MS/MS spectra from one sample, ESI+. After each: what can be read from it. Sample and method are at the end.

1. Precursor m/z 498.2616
117.0341 (37), 120.0812 (30), 129.1383 (41, C7H17N2+), 145.0285 (245, C9H5O2+), 146.1663 (41, C7H20N3+), 149.0567 (31), 157.1091 (89), 159.0905 (70), 177.0552 (999, C10H9O3+), 178.0606 (112), 234.1122 (369, C13H16NO3+), 235.1130 (48), 248.1286 (105, C14H18NO3+), 304.2012 (56, C17H26N3O2+ (C10H10O4 lost)), 305.1839 (101), 322.2126 (447, C17H28N3O3+ (C10H8O3 lost)), 323.2196 (84), 325.1057 (45), 351.0891 (33), 481.2311 (174), 482.2320 (66), 498.2586 (217, C27H36N3O6+ (precursor))
Interpretation: Ion formula C27H36N3O6+; adduct and structure open. Likely class: Phenols. RT 4.0 min.

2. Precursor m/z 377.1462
70.0677 (15), 86.0974 (26), 120.0815 (15), 129.1031 (19), 155.0816 (12), 156.1016 (13), 172.0864 (167, C10H10N3+), 173.0885 (18), 190.0992 (30), 198.0673 (36, C11H8N3O+ (C6H13NO5 lost)), 200.0800 (60), 201.1228 (56), 216.0761 (121), 217.0797 (13), 218.0910 (14), 243.0873 (999), 244.0911 (128), 245.0883 (12), 255.1473 (32), 359.1347 (43, C17H19N4O5+ (H2O lost)), 360.1400 (12), 377.1466 (321, C17H21N4O6+ (precursor))
Interpretation: C17H20N4O6, [M+H]+: Riboflavin or an isomer (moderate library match). Cc1cc2nc3c(=O)[nH]c(=O)nc-3n(CC(O)C(O)C(O)CO)c2cc1C. Belongs to Pteridines and derivatives. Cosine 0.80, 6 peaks. RT 3.3 min.

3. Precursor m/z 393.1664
111.0439 (153, C6H7O2+), 148.0753 (264, C9H10NO+), 189.1047 (145), 191.0813 (238, C10H11N2O2+), 203.1213 (142), 207.1122 (459, C11H15N2O2+ (C8H10O5 lost)), 208.1152 (122), 221.1265 (166), 231.1111 (338), 235.1095 (139, C12H15N2O3+ (C7H10O4 lost)), 244.1636 (127), 247.1088 (435, C13H15N2O3+ (C6H10O4 lost)), 249.1245 (539, C13H17N2O3+ (C6H8O4 lost)), 260.1160 (200, C14H16N2O3+•), 265.1180 (549, C13H17N2O4+ (C6H8O3 lost)), 267.1353 (871, C13H19N2O4+ (C6H6O3 lost)), 268.1352 (178, C17H18NO2+ (C2H7NO5 lost)), 277.1187 (664, C14H17N2O4+ (C5H8O3 lost)), 288.1101 (455, C15H16N2O4+•), 295.1302 (999, C14H19N2O5+ (C5H6O2 lost)), 347.1600 (467, C18H23N2O5+ (CH2O2 lost)), 375.1528 (192)
Interpretation: Ion formula probably C19H25N2O7+. RT 3.1 min.

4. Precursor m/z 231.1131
118.0658 (51, C8H8N+ (C5H7NO2 lost)), 130.0656 (172, C9H8N+ indolylmethyl (quinolinium)), 131.0713 (31), 141.0706 (40), 142.0669 (69), 143.0730 (392, C10H9N+•), 144.0808 (153, C10H10N+ (C3H5NO2 lost)), 145.0806 (37), 146.0598 (122, C9H8NO+ (C4H7NO lost)), 154.0652 (155, C11H8N+ (C2H7NO2 lost)), 155.0739 (56), 156.0804 (202, C11H10N+ (C2H5NO2 lost)), 157.0889 (145, C11H11N+•), 158.0300 (48), 158.0966 (999, C11H12N+ (C2H3NO2 lost)), 159.1001 (86), 168.0807 (281, C12H10N+ (CH5NO2 lost)), 169.0874 (84), 170.0616 (44), 172.0763 (52), 188.0717 (70, C11H10NO2+ (C2H5N lost)), 212.0363 (122)
Interpretation: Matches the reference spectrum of Tetrahydroharman-3-carboxylic acid. Formula C13H14N2O2, ion [M+H]+, structure CC1NC(C(=O)O)Cc2c1[nH]c1ccccc21. Compound class: Harmala alkaloids. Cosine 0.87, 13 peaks. RT 1.9 min.

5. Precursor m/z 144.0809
89.0400 (63), 91.0557 (88), 115.0546 (480, C9H7+ (CH3N lost)), 116.0583 (92), 117.0583 (385, C8H7N+•), 118.0738 (55), 128.0491 (112, C9H6N+ (CH4 lost)), 129.0496 (55), 130.0655 (37, C9H8N+ (CH2 lost)), 142.0643 (195), 144.0804 (999, C10H10N+ (precursor))
Interpretation: Ion formula C10H10N+; adduct and structure open. Likely class: Indoles and derivatives. RT 3.9 min.

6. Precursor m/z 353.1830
86.0962 (51, C5H12N+), 110.0734 (65), 119.0491 (84, C8H7O+), 129.1055 (54), 130.0931 (30), 147.0449 (272, C9H7O2+), 147.1257 (63), 157.0383 (28), 166.0885 (52), 175.0393 (614, C10H7O3+ (C6H18N4O2 lost)), 176.0428 (114), 179.0713 (39), 182.1189 (31), 185.1040 (29), 207.0649 (999, C11H11O4+ (C5H14N4O lost)), 208.0710 (125), 209.0718 (28), 254.1604 (63), 335.1644 (33), 336.1568 (30), 353.1854 (114, C16H25N4O5+ (precursor))
Interpretation: C16H25N4O5+; most likely C16H24N4O5 as [M+H]+. No structure assigned. Likely class: Cinnamic acids and derivatives. RT 3.0 min.
Possible structures for C16H24N4O5 [M+H]+ (probability): COc1cc(C=CC(=O)NCCC(O)CN=C(N)N)cc(OC)c1O (in silico): 0.15; COc1cc(C=CC(=O)NCC(O)CCN=C(N)N)cc(OC)c1O (in silico): 0.03; something else: 0.82

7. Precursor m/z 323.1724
70.0674 (18), 110.0723 (58), 117.0340 (64, C8H5O+), 129.1141 (39), 130.0979 (27, C5H12N3O+ (C10H11NO3 lost)), 145.0287 (459, C9H5O2+ (C6H18N4O2 lost)), 146.0335 (53), 147.1244 (26, C5H15N4O+ (C10H8O3 lost)), 149.0587 (76), 156.0763 (31), 177.0544 (999, C10H9O3+ (C5H14N4O lost)), 178.0578 (128), 179.0598 (19), 234.1116 (19), 263.1397 (20, C14H19N2O3+ (CH4N2O lost)), 305.1589 (45), 323.1737 (82, C15H23N4O4+ (precursor))
Interpretation: Level 3: related to the [M+H]+ ion of Feruloyl agmatine, COc1cc(C=CC(=O)NCCCCN=C(N)N)ccc1O, with +O (+15.9949 Da). So [M+H]+ of C15H22N4O4. Most simply an extra oxygen (hydroxylated or oxidized form), position undetermined. Treat the relationship as a lead only. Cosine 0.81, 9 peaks. RT 2.4 min.

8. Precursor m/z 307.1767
114.1025 (28, C5H12N3+ (*CCCCN=C(N)N)), 117.0340 (64, C8H5O+ (C7H18N4O2 lost)), 131.1298 (19, C5H15N4+ (*NCCCCN=C(N)N)), 145.0283 (461, C9H5O2+ (C6H18N4O lost)), 146.0315 (42), 149.0600 (68, C9H9O2+ (*C=Cc1ccc(O)c(OC)c1)), 177.0547 (999, C10H9O3+ feruloyl acylium), 178.0582 (111), 179.0607 (11), 247.1433 (14, C14H19N2O2+ (CH4N2O lost)), 248.1294 (34, C14H18NO3+ (*CCCCNC(=O)C=Cc1ccc(O)c(OC)c1)), 290.1508 (14, C15H20N3O3+ (NH3 lost)), 307.1766 (67, C15H23N4O3+ (precursor))
Interpretation: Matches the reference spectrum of Feruloyl agmatine. Formula C15H22N4O3, ion [M+H]+, structure COc1cc(C=CC(=O)NCCCCN=C(N)N)ccc1O. Belongs to Phenylpropanoids and polyketides > Cinnamic acids and derivatives. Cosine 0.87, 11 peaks. RT 3.2 min.

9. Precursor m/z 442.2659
70.0666 (176), 72.0826 (49), 86.1024 (38), 110.0709 (53, C5H8N3+), 120.0784 (41), 127.0849 (80), 129.1060 (44), 141.1012 (154), 156.1016 (36), 169.0957 (132, C6H11N5O+•), 170.0990 (42), 183.1487 (63, C10H19N2O+), 186.1237 (322, C8H16N3O2+), 187.1271 (79), 197.1302 (53), 213.0907 (38), 215.1401 (44, C10H19N2O3+), 229.1546 (999, C11H21N2O3+), 230.0714 (51, C15H8N3+), 230.1602 (115), 232.1345 (42, C14H18NO2+), 286.1731 (35)
Interpretation: C20H36N5O6+; most likely C20H35N5O6 as [M+H]+. No structure assigned. RT 3.4 min.
Possible structures for C20H35N5O6 [M+H]+ (probability): CCC(C)C(NC(=O)C1CCCN1C(=O)C(NC(=O)C(N)CC(N)=O)C(C)C)C(=O)O (in silico): 0.12; CC(C)CC(NC(=O)C1CCCN1C(=O)C(NC(=O)C(N)CC(N)=O)C(C)C)C(=O)O (in silico): 0.06; something else: 0.82

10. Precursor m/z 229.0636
80.0509 (33), 108.0450 (157, C6H6NO+ (C3H7NO2S lost)), 109.0434 (27), 112.0225 (31), 125.0716 (74, C6H9N2O+ (C3H4O2S lost)), 130.0676 (72), 131.0168 (35), 143.0751 (130), 144.0736 (37), 154.0667 (22), 156.0844 (46), 157.0867 (31), 158.0268 (478, C6H8NO2S+ (C3H5NO lost)), 158.0966 (206), 168.0822 (53), 183.0584 (34), 184.0420 (46, C8H10NO2S+ (CH3NO lost)), 186.0583 (45, C8H12NO2S+ (HNCO lost)), 212.0370 (999, C9H10NO3S+ (NH3 lost)), 213.0385 (74), 214.0337 (62), 229.0648 (130, C9H13N2O3S+ (precursor))
Interpretation: C9H13N2O3S+; most likely C9H12N2O3S as [M+H]+. No structure assigned. RT 1.9 min.

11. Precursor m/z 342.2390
70.0668 (135), 86.0980 (95), 98.0618 (20), 116.0709 (12), 183.1502 (106, C10H19N2O+ (C7H13NO3 lost)), 211.1445 (37, C11H19N2O2+ (C6H13NO2 lost)), 229.1547 (999, C11H21N2O3+ (C6H11NO lost)), 230.1564 (106), 231.1585 (19), 342.2343 (16)
Interpretation: [M+H]+, C17H31N3O4, CCC(C)C(N)C(=O)N1CCCC1C(=O)NC(C(=O)O)C(C)CC, diprotin A [level 2] Isomers are not excluded. (Organic acids and derivatives > Carboxylic acids and derivatives). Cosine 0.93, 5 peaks. RT 3.6 min.

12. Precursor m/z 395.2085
114.1044 (46), 120.0563 (21), 131.1306 (40), 144.0574 (41), 157.1088 (27), 171.0447 (111, C11H7O2+), 181.0998 (18), 191.0842 (43), 209.0983 (54), 219.0799 (145, C16H11O+ (C6H16N4O2 lost)), 220.0857 (27), 223.0743 (24), 237.0904 (180), 238.0924 (51), 247.0759 (195, C17H11O2+ (C5H16N4O lost)), 248.0812 (33), 265.0860 (999, C17H13O3+ (C5H14N4 lost)), 266.0894 (179), 267.0911 (31), 336.1602 (65, C21H22NO3+ (CH5N3 lost)), 378.1794 (22), 395.2073 (145, C22H27N4O3+ (precursor))
Interpretation: C22H27N4O3+; most likely C22H26N4O3 as [M+H]+. No structure assigned. RT 4.2 min.
Possible structures for C22H26N4O3 [M+H]+ (probability): NC(N)=NCCCCNC(=O)C=Cc1ccc2c(c1)CC(c1ccc(O)cc1)O2: 0.07; N=C(N)NCCCCNC(=O)C=Cc1ccc(O)c(C=Cc2ccc(O)cc2)c1 (in silico): 0.06; N=C(N)NCCCCNC(=O)C(C=Cc1ccc(O)cc1)=Cc1ccc(O)cc1 (in silico): 0.05; something else: 0.82

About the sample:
Source given for the study: food fermentation metagenome
MS platform: maXis
Preparation in this study: Standard ethanol extraction; C18 reversed-phase UHPLC, Bruker maXis Impact QTOF, positive polarity LC-MS/MS.
Extract: ethanol
Food category: Yeast
Material: European Ale Yeast
Method: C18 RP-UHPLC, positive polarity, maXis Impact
Dataset: GFOP - Food - Plate18 fermentedLQ
Accession: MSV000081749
